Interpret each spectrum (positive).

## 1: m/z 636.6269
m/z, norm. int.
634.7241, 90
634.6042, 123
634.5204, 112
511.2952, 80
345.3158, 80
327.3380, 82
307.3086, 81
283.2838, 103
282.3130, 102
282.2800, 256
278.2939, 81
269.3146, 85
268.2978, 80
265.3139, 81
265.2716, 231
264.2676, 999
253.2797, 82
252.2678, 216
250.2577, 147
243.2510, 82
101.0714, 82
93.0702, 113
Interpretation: Lipid: Cer 18:1;O2/23:0 (C41H81NO3, [M+H]+). Double-bond positions are not determined. Eluted at 693 s.
Annotated peaks: 93.0702 C7H9+; 252.2678 C17H34N+; 264.2676 C18H34N+; 268.2978 C18H38N+; 282.2800 C18H36NO+; 345.3158 C24H41O+

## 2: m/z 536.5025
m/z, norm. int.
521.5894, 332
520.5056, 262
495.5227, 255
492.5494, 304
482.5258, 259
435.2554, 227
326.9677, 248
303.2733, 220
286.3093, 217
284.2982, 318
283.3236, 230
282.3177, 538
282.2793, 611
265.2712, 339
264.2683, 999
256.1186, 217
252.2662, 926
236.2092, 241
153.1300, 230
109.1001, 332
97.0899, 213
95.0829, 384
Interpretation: [M+H]+ of Cer 18:1;O2/16:1, C34H65NO3 (rule-based lipid annotation). Double-bond positions are not determined. Eluted at 729 s.
Annotated peaks: 109.1001 C8H13+; 264.2683 C18H34N+; 282.2793 C18H36NO+; 286.3093 C18H40NO+

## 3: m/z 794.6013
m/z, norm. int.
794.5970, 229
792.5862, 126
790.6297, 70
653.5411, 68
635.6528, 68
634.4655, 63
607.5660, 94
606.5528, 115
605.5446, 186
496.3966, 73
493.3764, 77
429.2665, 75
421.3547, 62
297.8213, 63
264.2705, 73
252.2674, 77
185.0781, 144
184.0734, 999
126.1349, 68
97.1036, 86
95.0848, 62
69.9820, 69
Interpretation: Lipid: PC O-38:5 (C46H84NO7P, [M+H]+). Eluted at 731 s.
Annotated peaks: 95.0848 C7H11+; 184.0734 C5H15NO4P+; 252.2674 C17H34N+; 607.5660 C39H75O4+ (loss of C7H10NO3P); 794.5970 C46H85NO7P+ (precursor)

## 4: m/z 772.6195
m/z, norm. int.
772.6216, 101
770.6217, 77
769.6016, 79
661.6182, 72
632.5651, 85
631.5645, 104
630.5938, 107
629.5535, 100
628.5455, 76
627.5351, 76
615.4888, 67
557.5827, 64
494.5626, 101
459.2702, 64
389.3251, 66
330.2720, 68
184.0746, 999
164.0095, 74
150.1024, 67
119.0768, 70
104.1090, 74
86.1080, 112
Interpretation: ether phosphatidylcholine; PC O-36:2; C44H86NO7P; [M+H]+. Eluted at 734 s.
Annotated peaks: 164.0095 C4H7NO4P+; 184.0746 C12H10NO+; 494.5626 C34H72N+; 627.5351 C41H71O4+ (loss of C3H16NO3P); 628.5455 C37H75NO4P+ (loss of C7H12O3); 629.5535 C41H73O4+ (loss of C3H14NO3P); 630.5938 C38H81NO3P+ (loss of C6H6O4); 631.5645 C41H75O4+ (loss of C3H12NO3P); 772.6216 C44H87NO7P+ (precursor)

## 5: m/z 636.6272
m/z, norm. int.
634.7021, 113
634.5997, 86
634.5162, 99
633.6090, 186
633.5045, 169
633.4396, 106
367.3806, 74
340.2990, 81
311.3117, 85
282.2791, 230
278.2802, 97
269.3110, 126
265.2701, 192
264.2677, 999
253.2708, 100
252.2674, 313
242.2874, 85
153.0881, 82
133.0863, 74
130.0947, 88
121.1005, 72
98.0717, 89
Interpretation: ceramide; Cer 18:1;O2/23:0; C41H81NO3; [M+H]+. Double-bond positions are not determined. Eluted at 735 s.
Annotated peaks: 121.1005 C9H13+; 252.2674 C17H34N+; 264.2677 C18H34N+; 282.2791 C18H36NO+

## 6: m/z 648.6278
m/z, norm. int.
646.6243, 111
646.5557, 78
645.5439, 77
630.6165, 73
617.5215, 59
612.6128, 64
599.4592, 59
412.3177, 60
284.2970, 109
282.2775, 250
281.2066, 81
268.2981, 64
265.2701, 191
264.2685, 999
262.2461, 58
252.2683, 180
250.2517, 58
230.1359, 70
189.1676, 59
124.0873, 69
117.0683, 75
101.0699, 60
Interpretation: Fragments are those of a ceramide. Mass fits Cer 18:1;O2/24:1, C42H81NO3, as [M+H]+. Eluted at 746 s.
Annotated peaks: 250.2517 C17H32N+; 252.2683 C17H34N+; 264.2685 C18H34N+; 268.2981 C18H38N+; 282.2775 C18H36NO+; 630.6165 C42H80NO2+ (loss of H2O)

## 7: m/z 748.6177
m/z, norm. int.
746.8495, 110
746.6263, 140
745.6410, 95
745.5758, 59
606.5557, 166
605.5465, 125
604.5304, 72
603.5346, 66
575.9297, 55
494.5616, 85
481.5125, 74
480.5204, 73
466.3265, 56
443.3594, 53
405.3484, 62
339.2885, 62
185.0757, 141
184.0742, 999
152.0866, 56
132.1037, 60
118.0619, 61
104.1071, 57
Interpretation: Level 3: PC O-34:0 | C42H86NO7P | [M+H]+. Eluted at 747 s.
Annotated peaks: 104.1071 C5H14NO+; 184.0742 C5H15NO4P+; 339.2885 C21H39O3+; 466.3265 C23H49NO6P+; 603.5346 C39H71O4+ (loss of C3H16NO3P); 605.5465 C39H73O4+ (loss of C3H14NO3P); 606.5557 C35H77NO4P+ (loss of C7H10O3)

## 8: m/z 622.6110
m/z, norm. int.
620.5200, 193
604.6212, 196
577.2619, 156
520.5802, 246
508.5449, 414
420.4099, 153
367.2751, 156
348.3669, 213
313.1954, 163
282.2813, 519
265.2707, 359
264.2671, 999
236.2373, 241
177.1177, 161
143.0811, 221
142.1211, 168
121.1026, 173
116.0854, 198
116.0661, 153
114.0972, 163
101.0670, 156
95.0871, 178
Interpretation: Level 3: Cer 18:1;O2/22:0 | C40H79NO3 | [M+H]+. Double-bond positions are not determined. Eluted at 761 s.
Annotated peaks: 236.2373 C16H30N+; 264.2671 C18H34N+; 508.5449 C34H70NO+ (loss of C6H10O2); 520.5802 C36H74N+ (loss of C4H6O3)

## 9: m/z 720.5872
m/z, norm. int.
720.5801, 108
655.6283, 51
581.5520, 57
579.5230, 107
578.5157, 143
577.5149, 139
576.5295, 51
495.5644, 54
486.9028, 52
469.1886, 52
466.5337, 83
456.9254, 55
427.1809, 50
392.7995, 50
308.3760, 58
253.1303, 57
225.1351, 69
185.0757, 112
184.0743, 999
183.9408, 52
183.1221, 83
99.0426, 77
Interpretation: [M+H]+ of PC O-32:0, C40H82NO7P (rule-based lipid annotation). Eluted at 797 s.
Annotated peaks: 466.5337 C32H68N+; 577.5149 C37H69O4+ (loss of C3H14NO3P); 581.5520 C37H73O4+ (loss of C3H10NO3P)

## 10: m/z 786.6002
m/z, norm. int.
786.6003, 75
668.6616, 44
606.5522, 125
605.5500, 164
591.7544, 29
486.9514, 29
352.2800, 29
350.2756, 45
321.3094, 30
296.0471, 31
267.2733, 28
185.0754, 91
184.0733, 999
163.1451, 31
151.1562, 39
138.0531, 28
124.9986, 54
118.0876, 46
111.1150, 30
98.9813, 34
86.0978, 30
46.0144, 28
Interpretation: Fragments are those of a phosphatidylcholine. Mass fits PC 36:2, C44H84NO8P, as [M+H]+. Only the total of carbons and double bonds is known. Eluted at 802 s.
Annotated peaks: 124.9986 C2H6O4P+; 184.0733 C5H15NO4P+; 605.5500 C39H73O4+ (loss of C5H12NO4P); 786.6003 C44H85NO8P+ (precursor)

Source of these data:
Organism listed for the study: Pseudomonas aeruginosa group
Mass spectrometer: maXis
Health: cystic fibrosis
Setting: pH 8.5
Material: sputum culture in artificial CF medium
Dataset: WinCF pH Experiments
Repository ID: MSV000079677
